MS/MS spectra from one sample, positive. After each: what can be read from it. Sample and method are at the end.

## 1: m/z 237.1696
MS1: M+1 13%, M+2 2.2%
strong (>30%): 59.049 [C3H7O+]
medium (5-30%): 87.044 [C4H7O2+] 103.075 [C5H11O2+] 117.091 [C6H13O2+] 196.170
weak (<5%): 57.034 161.117 [C8H17O3+ (loss of C3H8O2)] 237.170 [C11H25O5+ (precursor)]
Likely formula C11H24O5 ([M+H]+, ion C11H25O5+). Class: Organooxygen compounds. RT = 1.2 min CE 57.

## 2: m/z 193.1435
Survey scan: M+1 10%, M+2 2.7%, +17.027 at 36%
strong (>30%): 59.049 [C3H7O+]
medium (5-30%): 57.034 [C3H5O+] 117.091 [C6H13O2+ (loss of C3H8O2)]
Likely formula C9H20O4 ([M+H]+, ion C9H21O4+). RT = 1.2 min CE 57.
Possible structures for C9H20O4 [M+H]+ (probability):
- 2-[2-(2-hydroxypropoxy)propoxy]propan-1-ol, CC(O)COC(C)COC(C)CO: 0.21
- 3-[3-(3-hydroxypropoxy)propoxy]propan-1-ol, OCCCOCCCOCCCO: 0.13
- 1-[2-(2-hydroxypropoxy)propoxy]propan-2-ol, CC(O)COCC(C)OCC(C)O: 0.05
- not listed: 0.61

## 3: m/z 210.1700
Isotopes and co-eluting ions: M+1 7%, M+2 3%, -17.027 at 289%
strong (>30%): 59.049 [C3H7O+]
medium (5-30%): 53.039 [C4H5+] 95.049 [C6H7O+] 105.045 107.071 [C4H11O3+] 117.091 [C6H13O2+ (loss of C3H11NO2)] 141.001 193.144 [C9H21O4+ (loss of NH3)]
weak (<5%): 55.054 [C4H7+]
Likely formula C9H20O4 ([M+NH4]+, ion C9H24NO4+). RT = 1.2 min CE 57.

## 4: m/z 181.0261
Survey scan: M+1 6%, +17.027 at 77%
strong (>30%): 181.026 [C5H10O5P+ (precursor)]
medium (5-30%): 55.054 [C4H7+] 71.049 [C4H7O+] 83.049 [C5H7O+ (loss of H3PO4)] 98.984 [H4O4P+ (loss of C5H6O)]
weak (<5%): 53.039 [C4H5+] 57.034 [C3H5O+] 65.039 [C5H5+] 67.055 81.070 83.085 93.070 95.086 101.060 107.086 110.984 121.101 123.081 136.999 151.015 [C4H8O4P+ (loss of CH2O)] 163.148
The ion is C5H10O5P+. RT = 1.2 min CE 57.
Possible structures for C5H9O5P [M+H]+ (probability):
- O=P12OCC(CO)(CO1)CO2: 0.31
- O=P1(O)OCC2(COC2)CO1 (in silico): 0.06
- not listed: 0.63

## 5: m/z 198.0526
strong (>30%): 181.026 [C5H10O5P+ (loss of NH3)]
medium (5-30%): 55.054 [C4H7+] 57.070 [C4H9+] 69.070 [C5H9+] 83.049 [C5H7O+] 83.086 97.101 98.984 [H4O4P+ (loss of C5H9NO)]
weak (<5%): 55.018 67.054 71.049 71.086 79.054 81.070 86.060 95.086 100.076 107.085 163.148
The ion is C5H13NO5P+. Another ion of the same compound would help confirm this. RT = 1.2 min CE 57.

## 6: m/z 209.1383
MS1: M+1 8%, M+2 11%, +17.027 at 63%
strong (>30%): 59.049 [C3H7O+] 89.060 [C4H9O2+] 103.075 [C5H11O2+]
medium (5-30%): 133.086 [C6H13O3+ (loss of C3H8O2)] 147.102 [C7H15O3+ (loss of C2H6O2)] 209.137 [C9H21O5+ (precursor)]
weak (<5%): 121.086 165.112 177.112
The ion is C9H21O5+. Class: Organooxygen compounds. RT = 1.2 min CE 57.

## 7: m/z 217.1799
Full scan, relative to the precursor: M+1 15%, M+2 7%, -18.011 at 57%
strong (>30%): 55.054 [C4H7+] 67.054 [C5H7+] 71.049 [C4H7O+] 79.054 [C6H7+] 81.070 [C6H9+] 85.065 [C5H9O+] 95.049 [C6H7O+] 95.086 [C7H11+] 96.052 121.101 [C9H13+ (loss of C3H12O3)] 142.996 143.999 160.022 161.027 163.148 [C12H19+ (loss of 3 H2O)] 199.169 [C12H23O2+ (loss of H2O)]
medium (5-30%): 51.023 [C4H3+] 53.039 [C4H5+] 54.042 56.011 69.070 [C5H9+] 93.070 [C7H9+] 99.080 [C6H11O+] 105.044 106.048 107.085 [C8H11+] 150.020 210.192
The ion is C12H25O3+. RT = 1.2 min CE 57.

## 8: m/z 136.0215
strong (>30%): 136.022 [C7H6NS+ (precursor)]
medium (5-30%): 65.038 [C5H5+ (loss of C2HNS)] 91.054 109.011 [C6H5S+ (loss of HCN)] 119.035
The ion is C7H6NS+. RT = 1.3 min CE 57.

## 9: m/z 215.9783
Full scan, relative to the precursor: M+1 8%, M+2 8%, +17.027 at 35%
strong (>30%): 90.034 [C6H4N+] 134.006 [C7H4NS+ (loss of H2O3S)] 152.016 [C7H6NOS+ (loss of O2S)] 215.978 [C7H6NO3S2+ (precursor)]
medium (5-30%): 53.039 63.023 95.049 106.029 [C6H4NO+] 106.995 142.996 153.978 [C6H4NS2+ (loss of CH2O3)] 160.022 169.973 [C6H4NOS2+ (loss of CH2O2)]
weak (<5%): 51.023 77.039 78.034 [C5H4N+] 81.034 92.049 [C6H6N+] 105.045 108.003 110.006 [C5H4NS+] 114.967 [C4H3S2+] 122.006 [C6H4NS+ (loss of CH2O3S)] 124.022 [C6H6NS+ (loss of CO3S)] 132.998 138.001 [C6H4NOS+ (loss of CH2O2S)] 141.978 [C5H4NS2+ (loss of C2H2O3)] 162.012
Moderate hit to 2-Benzothiazolesulfonic acid, O=S(=O)(O)c1nc2ccccc2s1; C7H5NO3S2 as [M+H]+. The formula is firmer than the structure. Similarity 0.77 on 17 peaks. RT = 1.3 min CE 57.

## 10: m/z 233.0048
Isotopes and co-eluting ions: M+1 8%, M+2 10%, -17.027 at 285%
strong (>30%): 215.978 [C7H6NO3S2+ (loss of NH3)]
medium (5-30%): 90.034 [C6H4N+] 134.006 [C7H4NS+ (loss of H5NO3S)] 152.017 [C7H6NOS+ (loss of H3NO2S)] 153.978 [C6H4NS2+ (loss of CH5NO3)] 169.973 [C6H4NOS2+ (loss of CH5NO2)]
weak (<5%): 63.023 78.034 106.029 106.995 114.967 151.075 215.954 216.086
2-Benzothiazolesulfonic acid, O=S(=O)(O)c1nc2ccccc2s1; C7H5NO3S2, [M+NH4]+. No standard was run. Class: Benzothiazoles. RT = 1.3 min CE 57.
Possible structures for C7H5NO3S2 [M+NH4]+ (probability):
- 2-Benzothiazolesulfonic acid, O=S(=O)(O)c1nc2ccccc2s1: 0.95
- not listed: 0.05

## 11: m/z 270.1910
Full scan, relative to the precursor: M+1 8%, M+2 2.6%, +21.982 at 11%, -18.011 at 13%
strong (>30%): 59.049 [C3H7O+] 89.060 [C4H9O2+] 103.075 [C5H11O2+] 253.164 [C11H25O6+ (loss of NH3)]
medium (5-30%): 133.086 [C6H13O3+] 147.101 [C7H15O3+]
2,5,8,11,14-Pentaoxahexadecan-16-ol, COCCOCCOCCOCCOCCO; C11H24O6, [M+NH4]+. No standard was run. Class: Organooxygen compounds. RT = 1.3 min CE 57.
Possible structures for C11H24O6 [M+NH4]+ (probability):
- 2,5,8,11,14-Pentaoxahexadecan-16-ol, COCCOCCOCCOCCOCCO: 0.90
- not listed: 0.10

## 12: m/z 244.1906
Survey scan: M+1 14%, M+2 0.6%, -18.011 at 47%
strong (>30%): 226.180 [C13H24NO2+ (loss of H2O)]
medium (5-30%): 55.054 [C4H7+] 67.054 [C5H7+] 69.070 [C5H9+] 79.054 [C6H7+] 81.070 [C6H9+] 83.086 [C6H11+] 95.086 [C7H11+] 97.101 [C7H13+] 107.086 [C8H11+] 163.148 [C12H19+ (loss of CH7NO3)] 180.175 [C12H22N+ (loss of CH2O2 + H2O)]
weak (<5%): 55.018 57.070 [C4H9+] 91.054 93.070 [C7H9+] 97.065 111.080 121.101 181.159 198.185 208.170
Likely formula C13H25NO3 ([M+H]+, ion C13H26NO3+). Class: Fatty Acyls. RT = 1.3 min CE 57.
Possible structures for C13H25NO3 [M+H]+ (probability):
- 13-amino-13-oxotridecanoic acid, NC(=O)CCCCCCCCCCCC(=O)O (in silico): 0.21
- not listed: 0.79

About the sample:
Instrument: Thermo Q Exactive HF hybrid Orbitrap
Run type: blank
Dataset: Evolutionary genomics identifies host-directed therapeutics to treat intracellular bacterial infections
